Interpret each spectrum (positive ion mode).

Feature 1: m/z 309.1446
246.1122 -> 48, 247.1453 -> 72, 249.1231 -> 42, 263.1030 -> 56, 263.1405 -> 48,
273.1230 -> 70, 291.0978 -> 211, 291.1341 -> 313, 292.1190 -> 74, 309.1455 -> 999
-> Ion formula C15H21N2O5+; adduct and structure open. Confidence 1.00. RT 2.6 min.
Fragment ions: 309.1455 C15H21N2O5+ precursor | 292.1190 C15H18NO5+ (loss of NH3) | 291.1341 C15H19N2O4+ (loss of H2O) | 273.1230 C15H17N2O3+ (loss of 2 H2O) | 263.1030 C13H15N2O4+ (loss of C2H6O) | 249.1231 C13H17N2O3+ (loss of C2H4O2) | 247.1453 C14H19N2O2+ (loss of CH2O3) | 246.1122 C14H16NO3+ (loss of CH5NO2)

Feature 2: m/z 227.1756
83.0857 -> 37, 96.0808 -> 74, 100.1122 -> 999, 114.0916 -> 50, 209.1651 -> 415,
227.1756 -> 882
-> Ion formula C12H23N2O2+; adduct and structure open. Confidence 1.00. RT 2.6 min.
Fragment ions: 227.1756 C12H23N2O2+ precursor | 209.1651 C12H21N2O+ (loss of H2O) | 114.0916 C6H12NO+ (loss of C6H11NO) | 100.1122 C6H14N+ (loss of C6H9NO2) | 96.0808 C6H10N+ (loss of C6H13NO2)

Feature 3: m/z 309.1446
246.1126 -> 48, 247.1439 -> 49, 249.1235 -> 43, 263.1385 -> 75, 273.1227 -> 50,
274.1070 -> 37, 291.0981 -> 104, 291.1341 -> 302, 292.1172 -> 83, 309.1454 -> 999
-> Ion formula C15H21N2O5+; adduct and structure open. Confidence 0.99. RT 2.7 min.
Fragment ions: 309.1454 C15H21N2O5+ precursor | 292.1172 C15H18NO5+ (loss of NH3) | 291.1341 C15H19N2O4+ (loss of H2O) | 274.1070 C15H16NO4+ (loss of H2O + NH3) | 273.1227 C15H17N2O3+ (loss of 2 H2O) | 263.1385 C14H19N2O3+ (loss of CH2O2) | 249.1235 C13H17N2O3+ (loss of C2H4O2) | 247.1439 C14H19N2O2+ (loss of CH2O3) | 246.1126 C14H16NO3+ (loss of CH5NO2)

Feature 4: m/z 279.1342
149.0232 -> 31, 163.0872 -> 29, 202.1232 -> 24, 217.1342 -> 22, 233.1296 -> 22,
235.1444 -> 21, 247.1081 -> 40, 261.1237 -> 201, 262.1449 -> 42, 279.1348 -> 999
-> Ion formula C14H19N2O4+; adduct and structure open. Confidence 0.90. RT 2.7 min.
Fragment ions: 279.1348 C14H19N2O4+ precursor | 261.1237 C14H17N2O3+ (loss of H2O) | 247.1081 C13H15N2O3+ (loss of CH4O) | 235.1444 C13H19N2O2+ (loss of CO2) | 233.1296 C13H17N2O2+ (loss of CH2O2) | 217.1342 C13H17N2O+ (loss of CH2O3) | 202.1232 C13H16NO+ (loss of CH3NO3) | 163.0872 C9H11N2O+ (loss of C5H8O3) | 149.0232 C8H5O3+ (loss of C6H14N2O)

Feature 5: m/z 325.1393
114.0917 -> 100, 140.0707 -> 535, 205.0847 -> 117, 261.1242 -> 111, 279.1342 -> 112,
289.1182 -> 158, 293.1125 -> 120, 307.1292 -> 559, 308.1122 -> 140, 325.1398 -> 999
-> Ion formula C15H21N2O6+; adduct and structure open. Confidence 0.99. RT 2.7 min.
Fragment ions: 325.1398 C15H21N2O6+ precursor | 308.1122 C15H18NO6+ (loss of NH3) | 307.1292 C15H19N2O5+ (loss of H2O) | 293.1125 C14H17N2O5+ (loss of CH4O) | 289.1182 C15H17N2O4+ (loss of 2 H2O) | 279.1342 C14H19N2O4+ (loss of CH2O2) | 261.1242 C14H17N2O3+ (loss of CH2O2 + H2O) | 140.0707 C7H10NO2+ (loss of C8H11NO4) | 114.0917 C6H12NO+

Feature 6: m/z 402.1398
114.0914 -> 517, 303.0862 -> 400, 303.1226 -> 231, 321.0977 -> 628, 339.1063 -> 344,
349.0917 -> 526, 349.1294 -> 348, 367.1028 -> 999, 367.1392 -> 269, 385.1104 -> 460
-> Ion formula C17H24NO10+; adduct and structure open. Confidence 0.99. RT 2.8 min.
Fragment ions: 367.1028 C17H19O9+ (loss of H2O + NH3) | 349.0917 C17H17O8+ (loss of 2 H2O + NH3) | 321.0977 C16H17O7+ (loss of CH7NO3) | 303.0862 C16H15O6+ (loss of CH9NO4)

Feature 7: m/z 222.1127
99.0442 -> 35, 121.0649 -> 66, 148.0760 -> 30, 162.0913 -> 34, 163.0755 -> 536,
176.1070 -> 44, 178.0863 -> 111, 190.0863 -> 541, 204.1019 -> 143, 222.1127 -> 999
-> Ion formula C12H16NO3+; adduct and structure open. Confidence 1.00. RT 2.8 min.
Fragment ions: 222.1127 C12H16NO3+ precursor | 204.1019 C12H14NO2+ (loss of H2O) | 190.0863 C11H12NO2+ (loss of CH4O) | 178.0863 C10H12NO2+ (loss of C2H4O) | 176.1070 C11H14NO+ (loss of CH2O2) | 163.0755 C10H11O2+ (loss of C2H5NO) | 162.0913 C10H12NO+ (loss of C2H4O2) | 148.0760 C9H10NO+ (loss of C3H6O2) | 121.0649 C8H9O+ (loss of C4H7NO2) | 99.0442 C5H7O2+ (loss of C7H9NO)

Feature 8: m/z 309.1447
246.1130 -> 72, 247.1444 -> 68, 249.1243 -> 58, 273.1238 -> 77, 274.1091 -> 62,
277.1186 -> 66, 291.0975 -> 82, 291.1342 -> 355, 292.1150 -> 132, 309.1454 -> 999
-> Ion formula C15H21N2O5+; adduct and structure open. Confidence 0.99. RT 2.8 min.
Fragment ions: 309.1454 C15H21N2O5+ precursor | 291.1342 C15H19N2O4+ (loss of H2O) | 277.1186 C14H17N2O4+ (loss of CH4O) | 273.1238 C15H17N2O3+ (loss of 2 H2O) | 249.1243 C13H17N2O3+ (loss of C2H4O2) | 247.1444 C14H19N2O2+ (loss of CH2O3) | 246.1130 C14H16NO3+ (loss of CH5NO2)

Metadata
Source given for the study: environmental samples
Instrument: Q Exactive
Setting: coral reef
Material: reef water dissolved organic matter
Title: Moorea2021 Diel PearlJam Recharge
